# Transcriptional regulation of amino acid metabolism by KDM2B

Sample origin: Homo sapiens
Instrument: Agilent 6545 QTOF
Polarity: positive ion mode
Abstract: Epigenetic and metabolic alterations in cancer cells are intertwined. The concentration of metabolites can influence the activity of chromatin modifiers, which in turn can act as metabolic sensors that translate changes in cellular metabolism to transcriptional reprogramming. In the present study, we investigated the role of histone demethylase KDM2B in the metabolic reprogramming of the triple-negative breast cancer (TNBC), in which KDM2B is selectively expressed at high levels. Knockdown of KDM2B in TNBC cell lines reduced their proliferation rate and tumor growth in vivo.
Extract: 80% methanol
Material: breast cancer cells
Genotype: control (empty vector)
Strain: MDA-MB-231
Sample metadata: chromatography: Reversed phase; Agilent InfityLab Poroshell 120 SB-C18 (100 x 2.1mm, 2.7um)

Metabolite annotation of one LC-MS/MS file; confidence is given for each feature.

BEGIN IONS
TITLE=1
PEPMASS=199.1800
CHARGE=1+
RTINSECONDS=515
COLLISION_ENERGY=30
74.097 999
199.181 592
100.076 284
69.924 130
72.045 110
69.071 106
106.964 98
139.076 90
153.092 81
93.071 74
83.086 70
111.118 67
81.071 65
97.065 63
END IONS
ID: Likely formula C11H22N2O ([M+H]+, ion C11H23N2O+). Likely class: Organic carbonic acids and derivatives. Estimated probability 0.92.
Ranked candidates for C11H22N2O [M+H]+: 3-cyclohexyl-1,1-diethylurea, CCN(CC)C(=O)NC1CCCCC1, p=16% | not listed, p=84%
Peaks: 69.071 = C5H9+ (loss of C6H14N2O) | 72.045 = C3H6NO+ (loss of C8H17N) | 74.097 = C4H12N+ (loss of C7H11NO) | 81.071 = C6H9+ (loss of C5H14N2O) | 83.086 = C6H11+ (loss of C5H12N2O) | 93.071 = C7H9+ (loss of C4H14N2O) | 97.065 = C6H9O+ (loss of C5H14N2) | 100.076 = C5H10NO+ (loss of C6H13N) | 111.118 = C8H15+ (loss of C3H8N2O) | 199.181 = C11H23N2O+ precursor

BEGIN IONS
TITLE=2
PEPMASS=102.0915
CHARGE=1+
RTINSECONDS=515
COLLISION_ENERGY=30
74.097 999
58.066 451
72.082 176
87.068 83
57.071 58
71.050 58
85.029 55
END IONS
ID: Ion formula C5H12NO+; adduct and structure open. Estimated probability 0.94.
Peaks: 57.071 = C4H9+ (loss of CH3NO) | 58.066 = C3H8N+ (loss of C2H4O) | 71.050 = C4H7O+ (loss of CH5N) | 72.082 = C4H10N+ (loss of CH2O) | 74.097 = C4H12N+ (loss of CO)

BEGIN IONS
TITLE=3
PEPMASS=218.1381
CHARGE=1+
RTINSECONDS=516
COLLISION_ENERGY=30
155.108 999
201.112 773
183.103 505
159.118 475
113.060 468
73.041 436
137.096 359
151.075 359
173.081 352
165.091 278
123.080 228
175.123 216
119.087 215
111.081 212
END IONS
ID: Likely formula C10H16O4 ([M+NH4]+, ion C10H20NO4+). Estimated probability 0.95.
Ranked candidates for C10H16O4 [M+NH4]+: Camphoric acid, CC1(C(=O)O)CCC(C(=O)O)C1(C)C, p=36% | 5,7-dioxodecanoic acid, CCCC(=O)CC(=O)CCCC(=O)O, p=5% | 2-[1-(carboxymethyl)cyclohexyl]acetic acid, O=C(O)CC1(CC(=O)O)CCCCC1, p=3% | not listed, p=56%
Peaks: 111.081 = C7H11O+ (loss of C3H9NO3) | 113.060 = C6H9O2+ (loss of C4H11NO2) | 119.087 = C9H11+ (loss of CH9NO4) | 123.080 = C8H11O+ (loss of C2H9NO3) | 137.096 = C9H13O+ (loss of CH7NO3) | 151.075 = C9H11O2+ (loss of CH9NO2) | 155.108 = C9H15O2+ (loss of CH5NO2) | 165.091 = C10H13O2+ (loss of 2 H2O + NH3) | 173.081 = C8H13O4+ (loss of C2H7N) | 183.103 = C10H15O3+ (loss of H2O + NH3)

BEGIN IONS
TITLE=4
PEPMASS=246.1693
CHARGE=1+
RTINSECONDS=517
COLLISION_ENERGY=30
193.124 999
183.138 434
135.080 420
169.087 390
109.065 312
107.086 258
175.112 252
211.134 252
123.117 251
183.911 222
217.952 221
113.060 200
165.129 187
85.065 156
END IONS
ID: Likely formula C12H20O4 ([M+NH4]+, ion C12H24NO4+). Estimated probability 0.94.
Peaks: 85.065 = C5H9O+ (loss of C7H15NO3) | 107.086 = C8H11+ (loss of C4H13NO4) | 109.065 = C7H9O+ (loss of C5H15NO3) | 113.060 = C6H9O2+ (loss of C6H15NO2) | 123.117 = C9H15+ (loss of C3H9NO4) | 135.080 = C9H11O+ (loss of C3H13NO3) | 169.087 = C9H13O3+ (loss of C3H11NO) | 175.112 = C12H15O+ (loss of H9NO3) | 183.138 = C11H19O2+ (loss of CH5NO2) | 193.124 = C12H17O2+ (loss of 2 H2O + NH3) | 211.134 = C12H19O3+ (loss of H2O + NH3)

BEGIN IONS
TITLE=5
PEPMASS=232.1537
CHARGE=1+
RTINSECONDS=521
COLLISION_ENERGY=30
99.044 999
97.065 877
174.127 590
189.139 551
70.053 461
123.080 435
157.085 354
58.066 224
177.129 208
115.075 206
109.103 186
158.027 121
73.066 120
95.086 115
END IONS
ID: Ion formula C11H22NO4+; adduct and structure open. Estimated probability 0.97.
Peaks: 73.066 = C4H9O+ (loss of C7H13NO3) | 95.086 = C7H11+ (loss of C4H11NO4) | 97.065 = C6H9O+ (loss of C5H13NO3) | 99.044 = C5H7O2+ (loss of C6H15NO2) | 109.103 = C8H13+ (loss of C3H9NO4) | 115.075 = C6H11O2+ (loss of C5H11NO2) | 123.080 = C8H11O+ (loss of C3H11NO3)

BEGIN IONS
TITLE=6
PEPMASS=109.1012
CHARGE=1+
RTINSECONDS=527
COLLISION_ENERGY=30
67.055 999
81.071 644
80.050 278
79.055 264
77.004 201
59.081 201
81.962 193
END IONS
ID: Ion formula C8H13+; adduct and structure open. Estimated probability 1.00.
Peaks: 67.055 = C5H7+ (loss of C3H6) | 79.055 = C6H7+ (loss of C2H6) | 81.071 = C6H9+ (loss of C2H4)

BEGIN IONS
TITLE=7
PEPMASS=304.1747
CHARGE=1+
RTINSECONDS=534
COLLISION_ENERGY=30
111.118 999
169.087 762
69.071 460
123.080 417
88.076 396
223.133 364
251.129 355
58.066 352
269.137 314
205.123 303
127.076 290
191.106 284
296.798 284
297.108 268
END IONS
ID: Ion formula C14H26NO6+; adduct and structure open. Estimated probability 0.91.
Peaks: 69.071 = C5H9+ | 111.118 = C8H15+ (loss of C6H11NO6) | 123.080 = C8H11O+ (loss of C6H15NO5) | 127.076 = C7H11O2+ (loss of C7H15NO4) | 169.087 = C9H13O3+ (loss of C5H13NO3) | 205.123 = C13H17O2+ (loss of CH9NO4) | 223.133 = C13H19O3+ (loss of CH7NO3) | 251.129 = C14H19O4+ (loss of 2 H2O + NH3)

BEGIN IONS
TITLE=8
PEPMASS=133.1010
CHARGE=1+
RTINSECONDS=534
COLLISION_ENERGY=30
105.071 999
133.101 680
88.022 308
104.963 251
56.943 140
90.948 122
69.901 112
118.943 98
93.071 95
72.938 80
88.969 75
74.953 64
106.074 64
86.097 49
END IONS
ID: Ion formula C10H13+; adduct and structure open. Estimated probability 0.99.
Peaks: 93.071 = C7H9+ (loss of C3H4) | 105.071 = C8H9+ (loss of C2H4) | 133.101 = C10H13+ precursor

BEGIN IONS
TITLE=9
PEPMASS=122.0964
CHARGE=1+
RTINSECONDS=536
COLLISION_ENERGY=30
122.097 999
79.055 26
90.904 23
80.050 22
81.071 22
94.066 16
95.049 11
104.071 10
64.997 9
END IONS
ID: Ion formula C8H12N+; adduct and structure open. Estimated probability 0.95.
Peaks: 79.055 = C6H7+ (loss of C2H5N) | 80.050 = C5H6N+ (loss of C3H6) | 81.071 = C6H9+ (loss of C2H3N) | 94.066 = C6H8N+ (loss of C2H4) | 122.097 = C8H12N+ precursor

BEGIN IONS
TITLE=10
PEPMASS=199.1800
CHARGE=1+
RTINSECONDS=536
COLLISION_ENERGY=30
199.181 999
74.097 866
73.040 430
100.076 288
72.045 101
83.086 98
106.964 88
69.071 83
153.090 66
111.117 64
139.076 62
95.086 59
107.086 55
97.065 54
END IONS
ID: Likely formula C11H22N2O ([M+H]+, ion C11H23N2O+). Estimated probability 0.91.
Ranked candidates for C11H22N2O [M+H]+: 3-cyclohexyl-1,1-diethylurea, CCN(CC)C(=O)NC1CCCCC1, p=10% | not listed, p=90%
Peaks: 69.071 = C5H9+ (loss of C6H14N2O) | 72.045 = C3H6NO+ (loss of C8H17N) | 73.040 = C2H5N2O+ (loss of C9H18) | 74.097 = C4H12N+ (loss of C7H11NO) | 83.086 = C6H11+ (loss of C5H12N2O) | 95.086 = C7H11+ (loss of C4H12N2O) | 97.065 = C6H9O+ (loss of C5H14N2) | 100.076 = C5H10NO+ (loss of C6H13N) | 107.086 = C8H11+ (loss of C3H12N2O) | 111.117 = C8H15+ (loss of C3H8N2O) | 199.181 = C11H23N2O+ precursor

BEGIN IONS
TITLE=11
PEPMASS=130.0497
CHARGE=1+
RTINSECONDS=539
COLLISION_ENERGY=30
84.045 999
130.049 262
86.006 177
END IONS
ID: Ion formula C5H8NO3+; adduct and structure open. Estimated probability 0.99.
Ranked candidates: glutamic acid, NC(CCC(=O)O)C(=O)O as [M+H-H2O]+, p=30% | Pyroglutamic acid, O=C1CCC(C(=O)O)N1 as [M+H]+, p=18% | 4-hydroxy-2,3-dihydro-1H-pyrrole-2-carboxylic acid, O=C(O)C1CC(O)=CN1 as [M+H]+, p=6% | 1-formylazetidine-2-carboxylic acid, O=CN1CCC1C(=O)O as [M+H]+, p=3% | not listed, p=43%
Peaks: 84.045 = C4H6NO+ (loss of CH2O2) | 130.049 = C5H8NO3+ precursor

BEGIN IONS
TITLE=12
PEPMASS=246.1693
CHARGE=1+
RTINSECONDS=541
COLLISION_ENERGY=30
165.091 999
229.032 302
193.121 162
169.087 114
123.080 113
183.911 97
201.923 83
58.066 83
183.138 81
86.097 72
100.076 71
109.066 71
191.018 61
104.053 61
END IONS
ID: Ion formula C12H24NO4+; adduct and structure open. Estimated probability 0.96.
Peaks: 58.066 = C3H8N+ (loss of C9H16O4) | 86.097 = C5H12N+ (loss of C7H12O4) | 100.076 = C5H10NO+ (loss of C7H14O3) | 109.066 = C7H9O+ (loss of C5H15NO3) | 123.080 = C8H11O+ (loss of C4H13NO3) | 165.091 = C10H13O2+ (loss of C2H11NO2) | 169.087 = C9H13O3+ (loss of C3H11NO) | 183.138 = C11H19O2+ (loss of CH5NO2)

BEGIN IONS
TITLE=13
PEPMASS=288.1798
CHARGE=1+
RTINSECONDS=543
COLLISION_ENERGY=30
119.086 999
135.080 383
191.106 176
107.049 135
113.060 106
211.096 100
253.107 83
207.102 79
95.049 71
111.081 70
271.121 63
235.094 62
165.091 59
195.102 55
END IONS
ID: Ion formula C14H26NO5+; adduct and structure open. Estimated probability 0.98.
Peaks: 95.049 = C6H7O+ (loss of C8H19NO4) | 107.049 = C7H7O+ (loss of C7H19NO4) | 111.081 = C7H11O+ (loss of C7H15NO4) | 113.060 = C6H9O2+ (loss of C8H17NO3) | 119.086 = C9H11+ (loss of C5H15NO5) | 135.080 = C9H11O+ (loss of C5H15NO4) | 195.102 = C11H15O3+ (loss of C3H11NO2) | 207.102 = C12H15O3+ (loss of C2H11NO2)

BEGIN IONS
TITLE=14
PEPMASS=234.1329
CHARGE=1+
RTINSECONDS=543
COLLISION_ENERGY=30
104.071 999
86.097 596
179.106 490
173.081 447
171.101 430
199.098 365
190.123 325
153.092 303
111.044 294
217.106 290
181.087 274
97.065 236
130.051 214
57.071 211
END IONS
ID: Ion formula C10H20NO5+; adduct and structure open. Estimated probability 1.00.
Peaks: 57.071 = C4H9+ (loss of C6H11NO5) | 97.065 = C6H9O+ (loss of C4H11NO4) | 111.044 = C6H7O2+ (loss of C4H13NO3) | 153.092 = C9H13O2+ (loss of CH7NO3) | 173.081 = C8H13O4+ (loss of C2H7NO) | 181.087 = C10H13O3+ (loss of 2 H2O + NH3)

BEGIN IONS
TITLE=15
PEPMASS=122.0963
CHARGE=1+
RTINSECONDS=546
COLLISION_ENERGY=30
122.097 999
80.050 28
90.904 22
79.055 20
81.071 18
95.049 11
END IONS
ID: Ion formula C8H12N+; adduct and structure open. Estimated probability 0.99.
Peaks: 79.055 = C6H7+ (loss of C2H5N) | 80.050 = C5H6N+ (loss of C3H6) | 81.071 = C6H9+ (loss of C2H3N) | 122.097 = C8H12N+ precursor

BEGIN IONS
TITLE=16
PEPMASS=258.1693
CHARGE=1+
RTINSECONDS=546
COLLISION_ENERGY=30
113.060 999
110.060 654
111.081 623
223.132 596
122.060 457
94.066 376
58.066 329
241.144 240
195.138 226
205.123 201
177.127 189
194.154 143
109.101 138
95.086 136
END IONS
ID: Ion formula C13H24NO4+; adduct and structure open. Estimated probability 0.97.
Peaks: 95.086 = C7H11+ (loss of C6H13NO4) | 109.101 = C8H13+ (loss of C5H11NO4) | 111.081 = C7H11O+ (loss of C6H13NO3) | 113.060 = C6H9O2+ (loss of C7H15NO2) | 194.154 = C12H20NO+ (loss of CH2O2 + H2O) | 195.138 = C12H19O2+ (loss of CH5NO2) | 205.123 = C13H17O2+ (loss of 2 H2O + NH3) | 241.144 = C13H21O4+ (loss of NH3)

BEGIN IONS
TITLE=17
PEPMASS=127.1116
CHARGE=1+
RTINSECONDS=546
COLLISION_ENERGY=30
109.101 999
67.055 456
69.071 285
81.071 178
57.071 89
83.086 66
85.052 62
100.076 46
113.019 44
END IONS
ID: Likely formula C8H14O ([M+H]+, ion C8H15O+). Estimated probability 0.96.
Ranked candidates for C8H14O [M+H]+: sulcatone, CC(=O)CCC=C(C)C, p=26% | 5-Octen-2-one, CCC=CCCC(C)=O, p=5% | 3,5-dimethylcyclohexanone, CC1CC(=O)CC(C)C1, p=4% | 5-Methyl-5-hepten-2-one, CC=C(C)CCC(C)=O, p=3% | not listed, p=62%
Peaks: 57.071 = C4H9+ (loss of C4H6O) | 67.055 = C5H7+ (loss of C3H8O) | 69.071 = C5H9+ (loss of C3H6O) | 81.071 = C6H9+ (loss of C2H6O) | 83.086 = C6H11+ (loss of C2H4O) | 109.101 = C8H13+ (loss of H2O)

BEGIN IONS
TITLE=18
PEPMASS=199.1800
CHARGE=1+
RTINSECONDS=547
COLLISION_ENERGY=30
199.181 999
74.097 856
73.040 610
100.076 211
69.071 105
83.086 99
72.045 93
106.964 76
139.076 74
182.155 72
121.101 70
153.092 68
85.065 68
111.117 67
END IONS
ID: Likely formula C11H22N2O ([M+H]+, ion C11H23N2O+). Estimated probability 0.91.
Ranked candidates for C11H22N2O [M+H]+: 3-cyclohexyl-1,1-diethylurea, CCN(CC)C(=O)NC1CCCCC1, p=10% | not listed, p=90%
Peaks: 69.071 = C5H9+ (loss of C6H14N2O) | 72.045 = C3H6NO+ (loss of C8H17N) | 73.040 = C2H5N2O+ (loss of C9H18) | 74.097 = C4H12N+ (loss of C7H11NO) | 83.086 = C6H11+ (loss of C5H12N2O) | 85.065 = C5H9O+ (loss of C6H14N2) | 100.076 = C5H10NO+ (loss of C6H13N) | 111.117 = C8H15+ (loss of C3H8N2O) | 121.101 = C9H13+ (loss of C2H10N2O) | 182.155 = C11H20NO+ (loss of NH3) | 199.181 = C11H23N2O+ precursor

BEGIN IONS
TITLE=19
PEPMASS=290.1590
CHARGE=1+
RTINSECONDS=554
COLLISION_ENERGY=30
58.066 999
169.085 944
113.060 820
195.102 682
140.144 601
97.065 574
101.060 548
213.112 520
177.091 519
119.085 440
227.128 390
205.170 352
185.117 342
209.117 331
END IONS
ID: Ion formula C13H24NO6+; adduct and structure open. Estimated probability 0.99.
Peaks: 97.065 = C6H9O+ (loss of C7H15NO5) | 101.060 = C5H9O2+ (loss of C8H15NO4) | 113.060 = C6H9O2+ (loss of C7H15NO4) | 119.085 = C9H11+ (loss of C4H13NO6) | 177.091 = C11H13O2+ (loss of C2H11NO4) | 195.102 = C11H15O3+ (loss of C2H9NO3) | 209.117 = C12H17O3+ (loss of CH7NO3) | 227.128 = C12H19O4+ (loss of CH5NO2)

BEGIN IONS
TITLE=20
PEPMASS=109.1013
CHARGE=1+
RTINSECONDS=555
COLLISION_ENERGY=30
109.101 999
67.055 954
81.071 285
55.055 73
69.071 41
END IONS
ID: Ion formula C8H13+; adduct and structure open. Estimated probability 1.00.
Peaks: 55.055 = C4H7+ (loss of C4H6) | 67.055 = C5H7+ (loss of C3H6) | 69.071 = C5H9+ (loss of C3H4) | 81.071 = C6H9+ (loss of C2H4) | 109.101 = C8H13+ precursor

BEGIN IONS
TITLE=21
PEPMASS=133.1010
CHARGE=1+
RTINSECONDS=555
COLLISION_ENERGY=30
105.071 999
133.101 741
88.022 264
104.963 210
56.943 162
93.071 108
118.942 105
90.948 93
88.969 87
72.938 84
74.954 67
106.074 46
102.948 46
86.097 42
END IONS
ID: Ion formula C10H13+; adduct and structure open. Estimated probability 0.99.
Peaks: 93.071 = C7H9+ (loss of C3H4) | 105.071 = C8H9+ (loss of C2H4) | 133.101 = C10H13+ precursor

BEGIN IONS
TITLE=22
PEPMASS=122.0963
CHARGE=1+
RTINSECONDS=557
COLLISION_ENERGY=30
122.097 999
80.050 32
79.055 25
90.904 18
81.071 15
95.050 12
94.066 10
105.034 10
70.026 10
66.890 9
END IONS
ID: Ion formula C8H12N+; adduct and structure open. Estimated probability 0.95.
Peaks: 79.055 = C6H7+ (loss of C2H5N) | 80.050 = C5H6N+ (loss of C3H6) | 81.071 = C6H9+ (loss of C2H3N) | 94.066 = C6H8N+ (loss of C2H4) | 122.097 = C8H12N+ precursor

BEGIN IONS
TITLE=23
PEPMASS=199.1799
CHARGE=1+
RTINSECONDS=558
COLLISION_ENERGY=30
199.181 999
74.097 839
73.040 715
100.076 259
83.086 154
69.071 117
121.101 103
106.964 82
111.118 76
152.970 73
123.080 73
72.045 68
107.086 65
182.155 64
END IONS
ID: Likely formula C11H22N2O ([M+H]+, ion C11H23N2O+). Estimated probability 0.90.
Ranked candidates for C11H22N2O [M+H]+: 3-cyclohexyl-1,1-diethylurea, CCN(CC)C(=O)NC1CCCCC1, p=10% | not listed, p=90%
Peaks: 69.071 = C5H9+ (loss of C6H14N2O) | 72.045 = C3H6NO+ (loss of C8H17N) | 73.040 = C2H5N2O+ (loss of C9H18) | 74.097 = C4H12N+ (loss of C7H11NO) | 83.086 = C6H11+ (loss of C5H12N2O) | 100.076 = C5H10NO+ (loss of C6H13N) | 107.086 = C8H11+ (loss of C3H12N2O) | 111.118 = C8H15+ (loss of C3H8N2O) | 121.101 = C9H13+ (loss of C2H10N2O) | 182.155 = C11H20NO+ (loss of NH3) | 199.181 = C11H23N2O+ precursor

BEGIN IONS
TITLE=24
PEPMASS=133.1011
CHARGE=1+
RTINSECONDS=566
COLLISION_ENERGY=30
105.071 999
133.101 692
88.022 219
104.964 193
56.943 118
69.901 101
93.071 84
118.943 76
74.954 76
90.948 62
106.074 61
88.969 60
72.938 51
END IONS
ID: Ion formula C10H13+; adduct and structure open. Estimated probability 0.99.
Peaks: 93.071 = C7H9+ (loss of C3H4) | 105.071 = C8H9+ (loss of C2H4) | 133.101 = C10H13+ precursor

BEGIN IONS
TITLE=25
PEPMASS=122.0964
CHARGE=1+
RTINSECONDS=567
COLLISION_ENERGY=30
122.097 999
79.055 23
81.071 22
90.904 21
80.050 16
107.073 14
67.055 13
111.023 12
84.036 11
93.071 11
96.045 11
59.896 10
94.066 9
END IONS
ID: Ion formula C8H12N+; adduct and structure open. Estimated probability 0.95.
Peaks: 67.055 = C5H7+ (loss of C3H5N) | 79.055 = C6H7+ (loss of C2H5N) | 80.050 = C5H6N+ (loss of C3H6) | 81.071 = C6H9+ (loss of C2H3N) | 93.071 = C7H9+ (loss of CH3N) | 94.066 = C6H8N+ (loss of C2H4) | 107.073 = C7H9N+• | 122.097 = C8H12N+ precursor

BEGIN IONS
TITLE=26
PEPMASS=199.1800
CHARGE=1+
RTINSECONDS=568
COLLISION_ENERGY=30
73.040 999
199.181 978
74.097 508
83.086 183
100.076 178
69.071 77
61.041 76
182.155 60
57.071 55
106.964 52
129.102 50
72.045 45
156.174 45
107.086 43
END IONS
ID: Likely formula C11H22N2O ([M+H]+, ion C11H23N2O+). Estimated probability 0.91.
Ranked candidates for C11H22N2O [M+H]+: 3-cyclohexyl-1,1-diethylurea, CCN(CC)C(=O)NC1CCCCC1, p=10% | not listed, p=90%
Peaks: 57.071 = C4H9+ (loss of C7H14N2O) | 69.071 = C5H9+ (loss of C6H14N2O) | 72.045 = C3H6NO+ (loss of C8H17N) | 73.040 = C2H5N2O+ (loss of C9H18) | 74.097 = C4H12N+ (loss of C7H11NO) | 83.086 = C6H11+ (loss of C5H12N2O) | 100.076 = C5H10NO+ (loss of C6H13N) | 107.086 = C8H11+ (loss of C3H12N2O) | 129.102 = C6H13N2O+ (loss of C5H10) | 182.155 = C11H20NO+ (loss of NH3) | 199.181 = C11H23N2O+ precursor

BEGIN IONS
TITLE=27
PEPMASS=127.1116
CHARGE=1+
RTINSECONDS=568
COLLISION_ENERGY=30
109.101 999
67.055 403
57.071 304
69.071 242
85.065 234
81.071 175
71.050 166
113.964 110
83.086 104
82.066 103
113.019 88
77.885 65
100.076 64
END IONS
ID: Likely formula C8H14O ([M+H]+, ion C8H15O+). Estimated probability 0.95.
Ranked candidates for C8H14O [M+H]+: sulcatone, CC(=O)CCC=C(C)C, p=44% | 5-Octen-2-one, CCC=CCCC(C)=O, p=5% | 3,5-dimethylcyclohexanone, CC1CC(=O)CC(C)C1, p=4% | 5-Methyl-5-hepten-2-one, CC=C(C)CCC(C)=O, p=3% | not listed, p=44%
Peaks: 57.071 = C4H9+ (loss of C4H6O) | 67.055 = C5H7+ (loss of C3H8O) | 69.071 = C5H9+ (loss of C3H6O) | 71.050 = C4H7O+ (loss of C4H8) | 81.071 = C6H9+ (loss of C2H6O) | 83.086 = C6H11+ (loss of C2H4O) | 85.065 = C5H9O+ (loss of C3H6) | 109.101 = C8H13+ (loss of H2O)

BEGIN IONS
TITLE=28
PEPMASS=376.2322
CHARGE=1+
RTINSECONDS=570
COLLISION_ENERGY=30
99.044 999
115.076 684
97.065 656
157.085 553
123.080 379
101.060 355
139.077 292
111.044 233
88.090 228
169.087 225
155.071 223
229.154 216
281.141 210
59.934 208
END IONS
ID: Ion formula C18H34NO7+; adduct and structure open. Estimated probability 0.95.
Peaks: 97.065 = C6H9O+ | 99.044 = C5H7O2+ | 101.060 = C5H9O2+ | 111.044 = C6H7O2+ | 115.076 = C6H11O2+ | 123.080 = C8H11O+ | 155.071 = C8H11O3+ | 169.087 = C9H13O3+

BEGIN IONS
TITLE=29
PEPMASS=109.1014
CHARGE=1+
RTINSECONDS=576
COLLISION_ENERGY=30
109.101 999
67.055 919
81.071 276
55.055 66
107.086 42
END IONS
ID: Ion formula C8H13+; adduct and structure open. Estimated probability 1.00.
Peaks: 55.055 = C4H7+ (loss of C4H6) | 67.055 = C5H7+ (loss of C3H6) | 81.071 = C6H9+ (loss of C2H4) | 109.101 = C8H13+ precursor

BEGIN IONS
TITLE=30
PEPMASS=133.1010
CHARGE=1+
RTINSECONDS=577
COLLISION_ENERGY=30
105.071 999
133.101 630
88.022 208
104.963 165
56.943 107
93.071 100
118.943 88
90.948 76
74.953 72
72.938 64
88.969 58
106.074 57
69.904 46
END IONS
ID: Ion formula C10H13+; adduct and structure open. Estimated probability 0.99.
Peaks: 93.071 = C7H9+ (loss of C3H4) | 105.071 = C8H9+ (loss of C2H4) | 133.101 = C10H13+ precursor
